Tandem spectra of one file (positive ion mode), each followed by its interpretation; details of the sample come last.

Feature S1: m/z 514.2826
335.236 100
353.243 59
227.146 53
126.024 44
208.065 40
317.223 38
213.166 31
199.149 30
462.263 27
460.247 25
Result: The ion is C26H44NO7S+. Class: Steroids and steroid derivatives. It comes off at 4.1 min.
Assigned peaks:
- m/z 199.149 C15H19+
- m/z 208.065 C7H14NO4S+
- m/z 227.146 C13H23OS+
- m/z 335.236 C24H31O+

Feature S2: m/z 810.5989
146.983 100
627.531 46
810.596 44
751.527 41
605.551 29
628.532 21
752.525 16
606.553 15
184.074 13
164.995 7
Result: The ion is C44H86NNaO8P+. Class: Glycerophospholipids. It comes off at 8.0 min.
Assigned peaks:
- m/z 751.527 C41H77NaO8P+
- m/z 752.525 C40H76NNaO8P+
- m/z 810.596 C44H86NNaO8P+ precursor

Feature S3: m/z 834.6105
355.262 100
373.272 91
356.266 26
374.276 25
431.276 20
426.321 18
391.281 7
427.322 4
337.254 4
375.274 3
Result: The ion is C48H84NO10+. Class: Steroids and steroid derivatives. It comes off at 5.0 min.
Assigned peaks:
- m/z 355.262 C24H35O2+
- m/z 373.272 C24H37O3+
- m/z 426.321 C24H44NO5+

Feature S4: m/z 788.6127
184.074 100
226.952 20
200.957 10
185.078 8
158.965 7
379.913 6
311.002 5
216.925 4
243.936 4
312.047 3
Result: PC 36:1, C44H86NO8P, [M+H]+; phosphatidylcholine by its class-specific fragments. Only the total of carbons and double bonds is known. It comes off at 10.1 min.
Assigned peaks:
- m/z 184.074 C5H15NO4P+

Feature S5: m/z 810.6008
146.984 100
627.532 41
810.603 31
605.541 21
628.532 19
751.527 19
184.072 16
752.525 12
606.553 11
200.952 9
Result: The ion is C44H86NNaO8P+. Class: Glycerophospholipids. It comes off at 9.0 min.
Assigned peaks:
- m/z 146.984 C4H4O4P+
- m/z 628.532 C38H71NNaO4+
- m/z 751.527 C41H77NaO8P+
- m/z 752.525 C40H76NNaO8P+
- m/z 810.603 C44H86NNaO8P+ precursor

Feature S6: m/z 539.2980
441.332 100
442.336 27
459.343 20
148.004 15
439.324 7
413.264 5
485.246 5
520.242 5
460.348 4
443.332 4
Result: Likely formula C27H48O7S ([M+Na]+, ion C27H48NaO7S+). Class: Steroids and steroid derivatives. It comes off at 5.3 min.
Assigned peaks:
- m/z 441.332 C27H46NaO3+
- m/z 459.343 C27H48NaO4+

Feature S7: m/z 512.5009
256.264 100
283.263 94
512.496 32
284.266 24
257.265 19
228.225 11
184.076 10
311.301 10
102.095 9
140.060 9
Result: The ion is C32H66NO3+. It comes off at 7.7 min.
Assigned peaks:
- m/z 256.264 C16H34NO+
- m/z 283.263 C18H35O2+

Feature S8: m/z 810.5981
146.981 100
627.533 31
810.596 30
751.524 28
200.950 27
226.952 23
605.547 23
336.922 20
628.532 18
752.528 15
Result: The ion is C44H86NNaO8P+. Class: Glycerophospholipids. It comes off at 12.2 min.
Assigned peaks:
- m/z 146.981 C2H5NaO4P+
- m/z 751.524 C41H77NaO8P+
- m/z 752.528 C40H76NNaO8P+
- m/z 810.596 C44H86NNaO8P+ precursor

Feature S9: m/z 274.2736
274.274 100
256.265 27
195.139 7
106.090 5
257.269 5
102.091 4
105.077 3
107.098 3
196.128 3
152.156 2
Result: The ion is C16H36NO2+. It comes off at 4.8 min.
Assigned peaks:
- m/z 256.265 C16H34NO+
- m/z 274.274 C16H36NO2+ precursor

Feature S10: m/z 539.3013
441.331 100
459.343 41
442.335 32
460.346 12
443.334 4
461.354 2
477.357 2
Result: Likely formula C27H48O7S ([M+Na]+, ion C27H48NaO7S+). Class: Steroids and steroid derivatives. It comes off at 5.5 min.
Assigned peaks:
- m/z 441.331 C27H46NaO3+
- m/z 459.343 C27H48NaO4+

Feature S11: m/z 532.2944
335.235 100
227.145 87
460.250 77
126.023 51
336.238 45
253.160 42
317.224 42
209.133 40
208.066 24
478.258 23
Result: Likely formula C26H45NO8S ([M+H]+, ion C26H46NO8S+). Class: Steroids and steroid derivatives. It comes off at 3.6 min.
Assigned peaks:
- m/z 126.023 C2H8NO3S+
- m/z 208.066 C7H14NO4S+
- m/z 209.133 C16H17+
- m/z 227.145 C16H19O+
- m/z 253.160 C18H21O+
- m/z 317.224 C24H29+
- m/z 335.235 C24H31O+
Candidates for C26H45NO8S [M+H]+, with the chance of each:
- CC(CCC(=O)NCCS(=O)(=O)O)C1CCC2(O)C3C(O)CC4CC(O)CC(O)C4(C)C3CCC12C (4%)
- CC(CCC(=O)NCCS(=O)(=O)O)C1CCC2C3C(O)C(O)C4CC(O)CCC4(C)C3CC(O)C12C (in silico) (3%)
- CC(CCC(=O)NCCS(=O)(=O)O)C1CCC2C3C(O)CC4CC(O)CC(O)C4(C)C3CC(O)C12C (in silico) (3%)
- something else (90%)

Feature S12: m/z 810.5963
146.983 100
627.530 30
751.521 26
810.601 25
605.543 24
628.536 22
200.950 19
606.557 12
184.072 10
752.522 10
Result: The ion is C44H86NNaO8P+. It comes off at 12.2 min.
Assigned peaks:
- m/z 146.983 C2H5NaO4P+
- m/z 751.521 C41H77NaO8P+
- m/z 752.522 C40H76NNaO8P+
- m/z 810.601 C44H86NNaO8P+ precursor

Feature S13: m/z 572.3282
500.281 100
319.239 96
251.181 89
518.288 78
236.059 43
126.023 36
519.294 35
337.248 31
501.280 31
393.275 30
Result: The ion is C29H50NO8S+. Class: Steroids and steroid derivatives. It comes off at 4.6 min.
Assigned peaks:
- m/z 126.023 C2H8NO3S+
- m/z 236.059 C8H14NO5S+

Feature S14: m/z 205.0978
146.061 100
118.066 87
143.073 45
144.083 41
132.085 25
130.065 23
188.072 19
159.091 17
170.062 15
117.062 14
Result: Neutral formula C11H12N2O2 ([M+H]+); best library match Tryptophan, SMILES NC(Cc1c[nH]c2ccccc12)C(=O)O. It comes off at 1.0 min.
Assigned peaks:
- m/z 118.066 C8H8N+ (*c1c[nH]c2ccccc12)
- m/z 130.065 C9H8N+ indolylmethyl (quinolinium)
- m/z 146.061 C9H8NO+
- m/z 159.091 C10H11N2+ tryptophan immonium
- m/z 188.072 C11H10NO2+

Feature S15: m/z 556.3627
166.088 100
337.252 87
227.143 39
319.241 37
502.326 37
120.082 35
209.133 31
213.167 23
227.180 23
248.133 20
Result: Level 3: C33H49NO6 | [M+H]+ | Phe-CA or isomer | CC(CCC(=O)NC(Cc1ccccc1)C(=O)O)C1CCC2C3C(O)CC4CC(O)CCC4(C)C3CC(O)C12C. It comes off at 5.3 min.
Assigned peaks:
- m/z 120.082 C8H10N+
- m/z 166.088 C9H12NO2+
- m/z 209.133 C16H17+
- m/z 227.143 C16H19O+
- m/z 227.180 C17H23+
- m/z 319.241 C24H31+
- m/z 337.252 C24H33O+

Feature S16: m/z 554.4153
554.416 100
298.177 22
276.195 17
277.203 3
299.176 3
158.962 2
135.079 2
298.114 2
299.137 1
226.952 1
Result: Likely formula C33H57NO4 ([M+Na]+, ion C33H57NNaO4+). It comes off at 8.7 min.
Assigned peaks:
- m/z 298.177 C17H25NNaO2+
- m/z 554.416 C33H57NNaO4+ precursor

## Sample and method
Source given for the study: animalia
Mass spectrometer: maXis
Preparation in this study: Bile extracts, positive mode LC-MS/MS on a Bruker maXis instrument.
Material: bile
Method: positive mode LC-MS/MS, maXis
Study: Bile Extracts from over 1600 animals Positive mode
